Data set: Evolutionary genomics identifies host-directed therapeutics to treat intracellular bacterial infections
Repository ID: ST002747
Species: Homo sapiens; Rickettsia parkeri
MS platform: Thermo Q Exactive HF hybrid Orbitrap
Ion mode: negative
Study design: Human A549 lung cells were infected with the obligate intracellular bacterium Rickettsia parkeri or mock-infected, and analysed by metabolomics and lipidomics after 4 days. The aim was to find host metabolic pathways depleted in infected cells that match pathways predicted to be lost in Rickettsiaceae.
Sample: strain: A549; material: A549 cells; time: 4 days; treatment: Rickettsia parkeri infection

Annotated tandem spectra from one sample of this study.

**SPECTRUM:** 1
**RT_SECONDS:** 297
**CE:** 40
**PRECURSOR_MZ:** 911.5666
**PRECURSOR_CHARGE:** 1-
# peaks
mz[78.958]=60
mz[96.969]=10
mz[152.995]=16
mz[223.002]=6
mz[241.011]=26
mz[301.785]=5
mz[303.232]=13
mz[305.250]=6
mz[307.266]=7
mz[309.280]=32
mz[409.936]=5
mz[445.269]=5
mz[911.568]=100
Level 3: PI 20:1_20:4 | C49H85O13P | [M-H]-.
Assigned peaks: m/z 911.568 C49H84O13P- (precursor) | m/z 309.280 C20H37O2- | m/z 303.232 C20H31O2- | m/z 241.011 C6H10O8P- | m/z 152.995 C3H6O5P- | m/z 96.969 H2O4P-

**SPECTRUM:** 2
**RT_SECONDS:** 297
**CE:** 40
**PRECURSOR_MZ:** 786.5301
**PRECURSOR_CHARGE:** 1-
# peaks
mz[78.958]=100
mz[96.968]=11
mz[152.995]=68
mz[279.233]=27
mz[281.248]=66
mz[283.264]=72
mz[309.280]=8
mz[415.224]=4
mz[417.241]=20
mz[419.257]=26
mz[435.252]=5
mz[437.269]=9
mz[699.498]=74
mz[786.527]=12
[M-H]- of PS 36:2, C42H78NO10P (rule-based lipid annotation). Sum composition; the individual chains are not resolved.
Assigned peaks: m/z 786.527 C42H77NO10P- (precursor) | m/z 699.498 C39H72O8P- | m/z 435.252 C21H40O7P- | m/z 419.257 C21H40O6P- | m/z 417.241 C21H38O6P- | m/z 309.280 C20H37O2- | m/z 283.264 C18H35O2- | m/z 281.248 C18H33O2- | m/z 279.233 C18H31O2- | m/z 152.995 C3H6O5P-

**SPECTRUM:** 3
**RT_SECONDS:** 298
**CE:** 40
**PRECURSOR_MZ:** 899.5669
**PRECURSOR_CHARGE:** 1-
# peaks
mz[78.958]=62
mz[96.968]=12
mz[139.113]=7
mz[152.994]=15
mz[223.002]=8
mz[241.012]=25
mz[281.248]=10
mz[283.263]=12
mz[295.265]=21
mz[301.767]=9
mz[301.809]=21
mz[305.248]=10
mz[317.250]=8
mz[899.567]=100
phosphatidylinositol; PI 39:4; C48H85O13P; [M-H]-.
Assigned peaks: m/z 899.567 C48H84O13P- (precursor) | m/z 305.248 C20H33O2- | m/z 295.265 C19H35O2- | m/z 283.263 C18H35O2- | m/z 281.248 C18H33O2- | m/z 241.012 C6H10O8P- | m/z 139.113 C9H15O-

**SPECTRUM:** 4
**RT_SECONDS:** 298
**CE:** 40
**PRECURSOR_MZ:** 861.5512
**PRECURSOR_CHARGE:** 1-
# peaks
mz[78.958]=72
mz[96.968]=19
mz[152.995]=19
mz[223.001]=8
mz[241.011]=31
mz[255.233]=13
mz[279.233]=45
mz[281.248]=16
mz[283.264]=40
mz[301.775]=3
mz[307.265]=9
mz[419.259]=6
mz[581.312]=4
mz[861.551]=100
Fragments are those of a phosphatidylinositol. Mass fits PI 36:2, C45H83O13P, as [M-H]-.
Assigned peaks: m/z 861.551 C45H82O13P- (precursor) | m/z 419.259 C28H35O3- | m/z 283.264 C18H35O2- | m/z 281.248 C18H33O2- | m/z 279.233 C18H31O2- | m/z 255.233 C16H31O2- | m/z 241.011 C6H10O8P- | m/z 223.001 C6H8O7P-

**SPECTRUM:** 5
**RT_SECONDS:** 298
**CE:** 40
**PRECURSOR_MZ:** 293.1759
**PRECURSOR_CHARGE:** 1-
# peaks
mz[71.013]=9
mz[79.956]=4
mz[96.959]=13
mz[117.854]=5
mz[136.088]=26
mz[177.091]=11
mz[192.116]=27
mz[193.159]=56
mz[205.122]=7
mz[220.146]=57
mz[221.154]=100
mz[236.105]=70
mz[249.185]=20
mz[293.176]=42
Formula only (level 4): ion C17H25O4-; adduct uncertain.
Assigned peaks: m/z 293.176 C17H25O4- (precursor) | m/z 249.185 C16H25O2- | m/z 236.105 C13H16O4-• | m/z 221.154 C14H21O2- | m/z 220.146 C14H20O2-• | m/z 205.122 C13H17O2- | m/z 193.159 C13H21O- | m/z 192.116 C12H16O2-• | m/z 177.091 C11H13O2- | m/z 136.088 C9H12O-•

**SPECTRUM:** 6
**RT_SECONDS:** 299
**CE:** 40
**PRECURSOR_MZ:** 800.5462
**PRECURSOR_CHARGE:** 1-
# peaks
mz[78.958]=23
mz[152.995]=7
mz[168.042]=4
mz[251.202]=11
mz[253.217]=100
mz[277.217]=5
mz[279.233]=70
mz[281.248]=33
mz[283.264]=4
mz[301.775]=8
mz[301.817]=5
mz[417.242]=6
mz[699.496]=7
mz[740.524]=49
phosphatidylcholine; PC 16:1_18:2; C42H78NO8P; [M+HCOO]-.
Assigned peaks: m/z 740.524 C41H75NO8P- | m/z 699.496 C39H72O8P- | m/z 417.242 C28H33O3- | m/z 281.248 C18H33O2- | m/z 279.233 C18H31O2- | m/z 277.217 C18H29O2- | m/z 253.217 C16H29O2- | m/z 251.202 C16H27O2- | m/z 152.995 C3H6O5P-

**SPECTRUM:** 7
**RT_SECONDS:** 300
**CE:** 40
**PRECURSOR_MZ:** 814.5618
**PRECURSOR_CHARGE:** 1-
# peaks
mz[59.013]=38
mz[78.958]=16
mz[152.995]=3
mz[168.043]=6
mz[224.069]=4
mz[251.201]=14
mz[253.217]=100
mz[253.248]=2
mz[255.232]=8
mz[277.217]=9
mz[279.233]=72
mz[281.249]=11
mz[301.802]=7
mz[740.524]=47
Fragments are those of a phosphatidylcholine. Mass fits PC 16:1_18:2, C42H78NO8P, as [M+CH3COO]-. Chain lengths come from the fragments; sn-positions and double-bond positions are open.
Assigned peaks: m/z 740.524 C41H75NO8P- | m/z 281.249 C18H33O2- | m/z 279.233 C18H31O2- | m/z 277.217 C18H29O2- | m/z 255.232 C16H31O2- | m/z 253.217 C16H29O2- | m/z 251.201 C16H27O2- | m/z 168.043 C4H11NO4P-

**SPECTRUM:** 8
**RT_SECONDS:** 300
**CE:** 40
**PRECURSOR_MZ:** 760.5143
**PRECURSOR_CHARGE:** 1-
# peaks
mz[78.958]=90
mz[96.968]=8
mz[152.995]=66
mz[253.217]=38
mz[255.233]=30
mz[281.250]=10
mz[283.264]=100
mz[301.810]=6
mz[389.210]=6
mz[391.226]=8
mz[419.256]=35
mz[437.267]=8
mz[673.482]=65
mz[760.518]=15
Head-group and chain ions give phosphatidylserine: PS 16:1_18:0, C40H76NO10P, [M-H]-. Chain lengths come from the fragments; sn-positions and double-bond positions are open.
Assigned peaks: m/z 760.518 C40H75NO10P- (precursor) | m/z 673.482 C37H70O8P- | m/z 437.267 C21H42O7P- | m/z 419.256 C21H40O6P- | m/z 391.226 C19H36O6P- | m/z 389.210 C19H34O6P- | m/z 283.264 C18H35O2- | m/z 255.233 C16H31O2- | m/z 253.217 C16H29O2- | m/z 152.995 C3H6O5P-

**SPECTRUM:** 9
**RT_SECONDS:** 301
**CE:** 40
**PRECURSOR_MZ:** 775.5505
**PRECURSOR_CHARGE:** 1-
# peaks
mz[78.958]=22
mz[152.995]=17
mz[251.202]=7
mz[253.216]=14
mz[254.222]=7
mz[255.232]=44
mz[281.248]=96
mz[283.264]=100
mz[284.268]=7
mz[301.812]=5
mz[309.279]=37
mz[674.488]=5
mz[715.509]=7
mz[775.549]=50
Fragments are those of a phosphatidylglycerol (or its isomer BMP). Mass fits PG 36:1, C42H81O10P, as [M-H]-. Only the total of carbons and double bonds is known.
Assigned peaks: m/z 775.549 C42H80O10P- (precursor) | m/z 309.279 C20H37O2- | m/z 283.264 C18H35O2- | m/z 281.248 C18H33O2- | m/z 255.232 C16H31O2- | m/z 253.216 C16H29O2- | m/z 251.202 C16H27O2- | m/z 152.995 C3H6O5P-

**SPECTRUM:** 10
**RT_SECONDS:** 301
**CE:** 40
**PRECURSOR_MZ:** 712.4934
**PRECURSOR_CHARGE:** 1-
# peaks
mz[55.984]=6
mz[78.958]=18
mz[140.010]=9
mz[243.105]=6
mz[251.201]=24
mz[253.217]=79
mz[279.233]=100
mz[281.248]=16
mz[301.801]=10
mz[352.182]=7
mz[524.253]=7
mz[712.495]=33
Head-group and chain ions give phosphatidylethanolamine: PE 16:1_18:2, C39H72NO8P, [M-H]-. Double-bond positions are not determined.
Assigned peaks: m/z 712.495 C39H71NO8P- (precursor) | m/z 281.248 C18H33O2- | m/z 279.233 C18H31O2- | m/z 253.217 C16H29O2- | m/z 251.201 C16H27O2-

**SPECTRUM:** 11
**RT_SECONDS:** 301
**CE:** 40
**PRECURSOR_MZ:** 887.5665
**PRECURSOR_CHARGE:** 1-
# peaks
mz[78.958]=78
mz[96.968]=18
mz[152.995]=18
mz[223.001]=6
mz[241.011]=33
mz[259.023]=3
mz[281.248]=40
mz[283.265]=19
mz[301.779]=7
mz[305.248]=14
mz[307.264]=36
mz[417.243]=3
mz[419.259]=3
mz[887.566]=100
[M-H]- of PI 38:3, C47H85O13P (rule-based lipid annotation).
Assigned peaks: m/z 887.566 C47H84O13P- (precursor) | m/z 417.243 C28H33O3- | m/z 307.264 C20H35O2- | m/z 305.248 C20H33O2- | m/z 283.265 C18H35O2- | m/z 281.248 C18H33O2- | m/z 241.011 C6H10O8P- | m/z 223.001 C6H8O7P- | m/z 152.995 C3H6O5P-

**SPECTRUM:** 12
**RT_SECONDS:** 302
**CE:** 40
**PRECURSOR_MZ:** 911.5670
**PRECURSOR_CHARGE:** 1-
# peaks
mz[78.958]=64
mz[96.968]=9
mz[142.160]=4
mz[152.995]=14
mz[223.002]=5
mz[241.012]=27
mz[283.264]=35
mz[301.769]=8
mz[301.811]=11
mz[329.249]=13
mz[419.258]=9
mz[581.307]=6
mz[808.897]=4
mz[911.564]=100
Head-group and chain ions give phosphatidylinositol: PI 18:0_22:5, C49H85O13P, [M-H]-.
Assigned peaks: m/z 911.564 C49H84O13P- (precursor) | m/z 419.258 C28H35O3- | m/z 283.264 C18H35O2- | m/z 241.012 C6H10O8P- | m/z 152.995 C3H6O5P-

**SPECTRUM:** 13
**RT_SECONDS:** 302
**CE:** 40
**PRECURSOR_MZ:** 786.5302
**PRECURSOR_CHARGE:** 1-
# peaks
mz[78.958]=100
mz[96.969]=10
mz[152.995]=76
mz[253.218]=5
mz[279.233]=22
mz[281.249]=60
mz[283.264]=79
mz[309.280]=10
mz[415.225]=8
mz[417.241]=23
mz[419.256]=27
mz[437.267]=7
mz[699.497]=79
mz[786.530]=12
Level 3: PS 36:2 | C42H78NO10P | [M-H]-.
Assigned peaks: m/z 786.530 C42H77NO10P- (precursor) | m/z 699.497 C39H72O8P- | m/z 437.267 C21H42O7P- | m/z 419.256 C21H40O6P- | m/z 417.241 C21H38O6P- | m/z 415.225 C21H36O6P- | m/z 309.280 C20H37O2- | m/z 283.264 C18H35O2- | m/z 281.249 C18H33O2- | m/z 279.233 C18H31O2- | m/z 152.995 C3H6O5P- | m/z 96.969 H2O4P-

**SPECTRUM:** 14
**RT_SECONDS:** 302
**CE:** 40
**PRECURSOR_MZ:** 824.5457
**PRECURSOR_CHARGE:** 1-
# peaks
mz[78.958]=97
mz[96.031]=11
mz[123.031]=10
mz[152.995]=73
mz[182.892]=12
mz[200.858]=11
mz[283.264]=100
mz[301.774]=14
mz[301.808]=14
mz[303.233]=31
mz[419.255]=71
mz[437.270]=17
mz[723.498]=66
Lipid PS 39:4 (C45H80NO10P, [M-H]-); chains and positions are not fixed. (p = 0.95).
Assigned peaks: m/z 723.498 C41H72O8P- | m/z 437.270 C28H37O4- | m/z 419.255 C21H40O6P- | m/z 303.233 C20H31O2- | m/z 283.264 C18H35O2- | m/z 152.995 C3H6O5P- | m/z 96.031 CH6NO4-

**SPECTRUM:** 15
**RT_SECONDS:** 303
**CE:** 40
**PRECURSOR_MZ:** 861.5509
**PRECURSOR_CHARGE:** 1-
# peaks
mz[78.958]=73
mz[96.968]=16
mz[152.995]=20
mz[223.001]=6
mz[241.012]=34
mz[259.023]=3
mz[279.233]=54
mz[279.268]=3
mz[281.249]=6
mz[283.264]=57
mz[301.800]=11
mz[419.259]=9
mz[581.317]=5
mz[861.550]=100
Head-group and chain ions give phosphatidylinositol: PI 18:0_18:2, C45H83O13P, [M-H]-.
Assigned peaks: m/z 861.550 C45H82O13P- (precursor) | m/z 419.259 C28H35O3- | m/z 283.264 C18H35O2- | m/z 279.233 C18H31O2- | m/z 259.023 C6H12O9P- | m/z 241.012 C6H10O8P- | m/z 223.001 C6H8O7P- | m/z 152.995 C3H6O5P-

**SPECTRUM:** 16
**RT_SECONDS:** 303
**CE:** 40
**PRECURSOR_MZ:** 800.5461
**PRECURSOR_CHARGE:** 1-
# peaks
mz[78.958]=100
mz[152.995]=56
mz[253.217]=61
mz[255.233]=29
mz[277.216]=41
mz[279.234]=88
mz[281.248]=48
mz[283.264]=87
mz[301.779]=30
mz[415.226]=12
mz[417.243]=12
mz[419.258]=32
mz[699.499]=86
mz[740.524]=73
Level 3: PC 34:3 | C42H78NO8P | [M+HCOO]-.
Assigned peaks: m/z 740.524 C41H75NO8P- | m/z 699.499 C42H70NO5P-• | m/z 419.258 C28H35O3- | m/z 417.243 C28H33O3- | m/z 415.226 C28H31O3- | m/z 283.264 C18H35O2- | m/z 281.248 C18H33O2- | m/z 279.234 C18H31O2- | m/z 277.216 C18H29O2- | m/z 255.233 C16H31O2- | m/z 253.217 C16H29O2- | m/z 152.995 C3H6O5P-

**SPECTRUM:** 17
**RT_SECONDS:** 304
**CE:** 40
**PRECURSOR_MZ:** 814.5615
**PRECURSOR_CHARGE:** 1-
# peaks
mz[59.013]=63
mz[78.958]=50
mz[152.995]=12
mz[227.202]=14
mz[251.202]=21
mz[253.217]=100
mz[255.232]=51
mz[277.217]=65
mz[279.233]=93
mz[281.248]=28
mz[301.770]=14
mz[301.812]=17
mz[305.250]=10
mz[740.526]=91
PC 34:3, C42H78NO8P, [M+CH3COO]-; phosphatidylcholine by its class-specific fragments. Sum composition; the individual chains are not resolved.
Assigned peaks: m/z 281.248 C18H33O2- | m/z 279.233 C18H31O2- | m/z 277.217 C18H29O2- | m/z 255.232 C16H31O2- | m/z 253.217 C16H29O2- | m/z 251.202 C16H27O2- | m/z 227.202 C14H27O2- | m/z 152.995 C3H6O5P-

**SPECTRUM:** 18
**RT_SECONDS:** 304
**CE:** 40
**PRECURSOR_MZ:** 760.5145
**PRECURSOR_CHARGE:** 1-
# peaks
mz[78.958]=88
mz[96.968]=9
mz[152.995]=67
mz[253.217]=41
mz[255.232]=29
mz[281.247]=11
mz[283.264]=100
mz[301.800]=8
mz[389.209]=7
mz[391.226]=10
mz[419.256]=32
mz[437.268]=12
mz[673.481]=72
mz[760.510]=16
PS 16:1_18:0, C40H76NO10P, [M-H]-; phosphatidylserine by its class-specific fragments. Chain lengths come from the fragments; sn-positions and double-bond positions are open.
Assigned peaks: m/z 760.510 C40H75NO10P- (precursor) | m/z 673.481 C37H70O8P- | m/z 437.268 C24H40NO4P-• | m/z 419.256 C21H40O6P- | m/z 391.226 C19H36O6P- | m/z 389.209 C19H34O6P- | m/z 283.264 C18H35O2- | m/z 281.247 C18H33O2- | m/z 255.232 C16H31O2- | m/z 253.217 C16H29O2- | m/z 152.995 C3H6O5P-

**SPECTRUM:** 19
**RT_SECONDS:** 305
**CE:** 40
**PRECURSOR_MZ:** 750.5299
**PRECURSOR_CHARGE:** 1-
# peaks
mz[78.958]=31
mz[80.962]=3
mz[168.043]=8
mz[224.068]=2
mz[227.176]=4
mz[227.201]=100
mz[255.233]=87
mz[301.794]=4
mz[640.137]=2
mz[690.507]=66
Head-group and chain ions give phosphatidylcholine: PC 14:0_16:0, C38H76NO8P, [M+HCOO]-. The spectrum gives chain length, not branching or attachment site.
Assigned peaks: m/z 690.507 C37H73NO8P- | m/z 255.233 C16H31O2- | m/z 227.201 C14H27O2- | m/z 168.043 C4H11NO4P-

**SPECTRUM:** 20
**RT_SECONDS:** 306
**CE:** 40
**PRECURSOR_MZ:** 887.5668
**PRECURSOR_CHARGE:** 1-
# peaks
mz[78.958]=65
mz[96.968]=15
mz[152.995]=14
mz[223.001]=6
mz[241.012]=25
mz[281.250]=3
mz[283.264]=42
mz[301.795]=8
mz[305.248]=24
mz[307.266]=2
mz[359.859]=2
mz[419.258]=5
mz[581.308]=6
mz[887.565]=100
[M-H]- of PI 18:0_20:3, C47H85O13P (rule-based lipid annotation).
Assigned peaks: m/z 887.565 C47H84O13P- (precursor) | m/z 581.308 C27H50O11P- | m/z 419.258 C28H35O3- | m/z 305.248 C20H33O2- | m/z 283.264 C18H35O2- | m/z 241.012 C6H10O8P- | m/z 223.001 C6H8O7P- | m/z 152.995 C3H6O5P-

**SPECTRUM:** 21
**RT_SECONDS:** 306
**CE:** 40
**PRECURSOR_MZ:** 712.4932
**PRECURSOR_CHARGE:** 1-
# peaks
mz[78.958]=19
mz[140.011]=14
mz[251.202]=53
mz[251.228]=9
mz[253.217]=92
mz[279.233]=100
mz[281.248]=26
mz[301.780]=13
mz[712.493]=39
phosphatidylethanolamine; PE 16:1_18:2; C39H72NO8P; [M-H]-. Chain lengths come from the fragments; sn-positions and double-bond positions are open.
Assigned peaks: m/z 712.493 C39H71NO8P- (precursor) | m/z 281.248 C18H33O2- | m/z 279.233 C18H31O2- | m/z 253.217 C16H29O2- | m/z 251.202 C16H27O2- | m/z 140.011 C2H7NO4P-

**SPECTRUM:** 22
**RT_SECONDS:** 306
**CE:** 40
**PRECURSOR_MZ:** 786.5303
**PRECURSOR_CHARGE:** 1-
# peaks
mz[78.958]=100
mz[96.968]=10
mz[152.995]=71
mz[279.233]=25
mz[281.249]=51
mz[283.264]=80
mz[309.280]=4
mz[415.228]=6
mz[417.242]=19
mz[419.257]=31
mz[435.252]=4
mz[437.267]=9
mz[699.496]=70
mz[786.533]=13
Lipid: PS 36:2 (C42H78NO10P, [M-H]-).
Assigned peaks: m/z 786.533 C42H77NO10P- (precursor) | m/z 699.496 C39H72O8P- | m/z 437.267 C21H42O7P- | m/z 419.257 C21H40O6P- | m/z 417.242 C21H38O6P- | m/z 415.228 C28H31O3- | m/z 283.264 C18H35O2- | m/z 281.249 C18H33O2- | m/z 279.233 C18H31O2- | m/z 152.995 C3H6O5P-

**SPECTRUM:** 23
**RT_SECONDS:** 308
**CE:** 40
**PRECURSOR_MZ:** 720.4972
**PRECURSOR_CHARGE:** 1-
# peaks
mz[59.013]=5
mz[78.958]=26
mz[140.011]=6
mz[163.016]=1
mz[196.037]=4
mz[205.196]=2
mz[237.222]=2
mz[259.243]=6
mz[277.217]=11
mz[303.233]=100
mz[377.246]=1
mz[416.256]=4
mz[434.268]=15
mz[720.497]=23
Ion formula C41H71NO7P-; adduct and structure open. Class: Glycerophospholipids. (p = 1.00).
Assigned peaks: m/z 720.497 C41H71NO7P- (precursor) | m/z 434.268 C21H41NO6P- | m/z 303.233 C20H31O2- | m/z 277.217 C18H29O2- | m/z 259.243 C19H31- | m/z 196.037 C5H11NO5P- | m/z 140.011 C2H7NO4P-

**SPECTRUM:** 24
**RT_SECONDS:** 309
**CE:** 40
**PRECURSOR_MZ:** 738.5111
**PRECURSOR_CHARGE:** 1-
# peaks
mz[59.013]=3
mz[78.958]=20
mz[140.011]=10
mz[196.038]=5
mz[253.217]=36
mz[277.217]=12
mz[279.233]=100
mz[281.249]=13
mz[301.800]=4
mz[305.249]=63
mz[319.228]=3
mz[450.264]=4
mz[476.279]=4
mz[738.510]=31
Level 3: PE 36:4 | C41H74NO8P | [M-H]-. Sum composition; the individual chains are not resolved.
Assigned peaks: m/z 738.510 C41H73NO8P- (precursor) | m/z 305.249 C20H33O2- | m/z 281.249 C18H33O2- | m/z 279.233 C18H31O2- | m/z 277.217 C18H29O2- | m/z 253.217 C16H29O2- | m/z 196.038 C5H11NO5P- | m/z 140.011 C2H7NO4P-

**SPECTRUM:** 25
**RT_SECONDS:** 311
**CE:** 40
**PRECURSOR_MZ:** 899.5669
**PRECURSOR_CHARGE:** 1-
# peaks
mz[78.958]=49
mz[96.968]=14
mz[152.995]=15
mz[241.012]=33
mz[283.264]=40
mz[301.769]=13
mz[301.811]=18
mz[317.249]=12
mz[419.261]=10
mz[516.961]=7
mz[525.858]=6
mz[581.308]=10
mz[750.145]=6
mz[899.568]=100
Fragments are those of a phosphatidylinositol. Mass fits PI 18:0_21:4, C48H85O13P, as [M-H]-.
Assigned peaks: m/z 899.568 C48H84O13P- (precursor) | m/z 581.308 C27H50O11P- | m/z 317.249 C21H33O2- | m/z 283.264 C18H35O2- | m/z 241.012 C6H10O8P- | m/z 152.995 C3H6O5P-

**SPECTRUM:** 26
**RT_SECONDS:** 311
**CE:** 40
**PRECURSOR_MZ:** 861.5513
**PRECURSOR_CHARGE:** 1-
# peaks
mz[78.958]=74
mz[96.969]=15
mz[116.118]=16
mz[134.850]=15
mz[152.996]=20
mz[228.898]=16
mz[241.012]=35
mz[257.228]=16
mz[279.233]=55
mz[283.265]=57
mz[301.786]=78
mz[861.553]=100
[M-H]- of PI 18:0_18:2, C45H83O13P (rule-based lipid annotation). Double-bond positions are not determined.
Assigned peaks: m/z 861.553 C45H82O13P- (precursor) | m/z 283.265 C18H35O2- | m/z 279.233 C18H31O2- | m/z 257.228 C19H29- | m/z 241.012 C6H10O8P- | m/z 152.996 C3H6O5P- | m/z 96.969 H2O4P-

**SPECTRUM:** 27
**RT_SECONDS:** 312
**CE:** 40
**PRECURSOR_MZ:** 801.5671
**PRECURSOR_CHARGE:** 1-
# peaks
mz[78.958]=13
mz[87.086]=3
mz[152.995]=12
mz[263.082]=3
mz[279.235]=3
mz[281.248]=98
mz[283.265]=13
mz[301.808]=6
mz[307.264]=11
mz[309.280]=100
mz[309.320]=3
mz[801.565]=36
Level 3: PG 18:1_20:1 | C44H83O10P | [M-H]-. Chain lengths come from the fragments; sn-positions and double-bond positions are open.
Assigned peaks: m/z 801.565 C44H82O10P- (precursor) | m/z 309.280 C20H37O2- | m/z 307.264 C20H35O2- | m/z 283.265 C18H35O2- | m/z 281.248 C18H33O2- | m/z 152.995 C3H6O5P- | m/z 78.958 O3P-

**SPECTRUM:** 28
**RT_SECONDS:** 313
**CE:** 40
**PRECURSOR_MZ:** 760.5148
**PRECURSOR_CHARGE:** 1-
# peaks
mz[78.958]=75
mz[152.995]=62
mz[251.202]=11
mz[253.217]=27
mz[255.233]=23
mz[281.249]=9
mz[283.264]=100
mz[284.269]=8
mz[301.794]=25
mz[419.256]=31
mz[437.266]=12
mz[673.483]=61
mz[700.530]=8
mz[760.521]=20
PS 34:1, C40H76NO10P, [M-H]-; phosphatidylserine by its class-specific fragments.
Assigned peaks: m/z 760.521 C40H75NO10P- (precursor) | m/z 437.266 C21H42O7P- | m/z 419.256 C21H40O6P- | m/z 283.264 C18H35O2- | m/z 281.249 C18H33O2- | m/z 255.233 C16H31O2- | m/z 253.217 C16H29O2- | m/z 251.202 C16H27O2-

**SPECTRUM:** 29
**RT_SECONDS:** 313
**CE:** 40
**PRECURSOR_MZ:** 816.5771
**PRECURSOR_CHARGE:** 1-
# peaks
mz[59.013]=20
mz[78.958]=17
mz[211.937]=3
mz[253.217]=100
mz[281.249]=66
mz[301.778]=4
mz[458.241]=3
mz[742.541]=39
phosphatidylcholine; PC 16:1_18:1; C42H80NO8P; [M+CH3COO]-.
Assigned peaks: m/z 281.249 C18H33O2- | m/z 253.217 C16H29O2-

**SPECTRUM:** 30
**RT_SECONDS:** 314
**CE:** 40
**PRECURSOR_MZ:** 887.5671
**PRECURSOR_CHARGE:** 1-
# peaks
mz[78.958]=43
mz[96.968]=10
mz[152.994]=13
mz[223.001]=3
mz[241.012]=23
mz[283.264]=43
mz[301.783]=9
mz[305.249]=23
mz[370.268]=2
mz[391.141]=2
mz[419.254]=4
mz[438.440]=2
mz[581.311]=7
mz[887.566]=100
Lipid: PI 18:0_20:3 (C47H85O13P, [M-H]-). Double-bond positions are not determined.
Assigned peaks: m/z 887.566 C47H84O13P- (precursor) | m/z 305.249 C20H33O2- | m/z 283.264 C18H35O2- | m/z 241.012 C6H10O8P- | m/z 223.001 C6H8O7P-

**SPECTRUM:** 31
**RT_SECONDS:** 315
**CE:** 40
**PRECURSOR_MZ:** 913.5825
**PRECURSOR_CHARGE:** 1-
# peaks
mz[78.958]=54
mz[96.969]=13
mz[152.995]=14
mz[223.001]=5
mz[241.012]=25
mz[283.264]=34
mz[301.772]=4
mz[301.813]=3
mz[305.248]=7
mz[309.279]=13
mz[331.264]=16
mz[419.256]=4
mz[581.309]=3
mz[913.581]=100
phosphatidylinositol; PI 40:4; C49H87O13P; [M-H]-. Only the total of carbons and double bonds is known.
Assigned peaks: m/z 913.581 C49H86O13P- (precursor) | m/z 581.309 C27H50O11P- | m/z 419.256 C21H40O6P- | m/z 331.264 C22H35O2- | m/z 309.279 C20H37O2- | m/z 305.248 C20H33O2- | m/z 283.264 C18H35O2- | m/z 241.012 C6H10O8P- | m/z 223.001 C6H8O7P- | m/z 96.969 H2O4P-

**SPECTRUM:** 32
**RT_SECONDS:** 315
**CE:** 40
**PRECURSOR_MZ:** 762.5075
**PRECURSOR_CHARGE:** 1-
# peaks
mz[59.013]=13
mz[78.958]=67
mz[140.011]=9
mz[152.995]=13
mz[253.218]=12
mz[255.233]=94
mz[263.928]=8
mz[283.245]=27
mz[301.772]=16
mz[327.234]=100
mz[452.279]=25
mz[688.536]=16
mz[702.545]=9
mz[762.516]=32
Level 3: PE 16:0_22:6 | C43H74NO8P | [M-H]-. Double-bond positions are not determined.
Assigned peaks: m/z 255.233 C16H31O2- | m/z 152.995 C3H6O5P-

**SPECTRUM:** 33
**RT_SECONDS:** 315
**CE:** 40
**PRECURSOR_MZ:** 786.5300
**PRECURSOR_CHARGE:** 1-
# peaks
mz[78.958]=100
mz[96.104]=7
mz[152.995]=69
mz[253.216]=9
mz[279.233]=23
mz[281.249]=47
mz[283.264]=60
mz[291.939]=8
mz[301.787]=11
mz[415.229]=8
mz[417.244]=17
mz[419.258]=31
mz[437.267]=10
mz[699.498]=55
PS 36:2, C42H78NO10P, [M-H]-; phosphatidylserine by its class-specific fragments. Only the total of carbons and double bonds is known.
Assigned peaks: m/z 437.267 C21H42O7P- | m/z 419.258 C28H35O3- | m/z 417.244 C28H33O3- | m/z 283.264 C18H35O2- | m/z 281.249 C18H33O2- | m/z 279.233 C18H31O2- | m/z 253.216 C16H29O2-
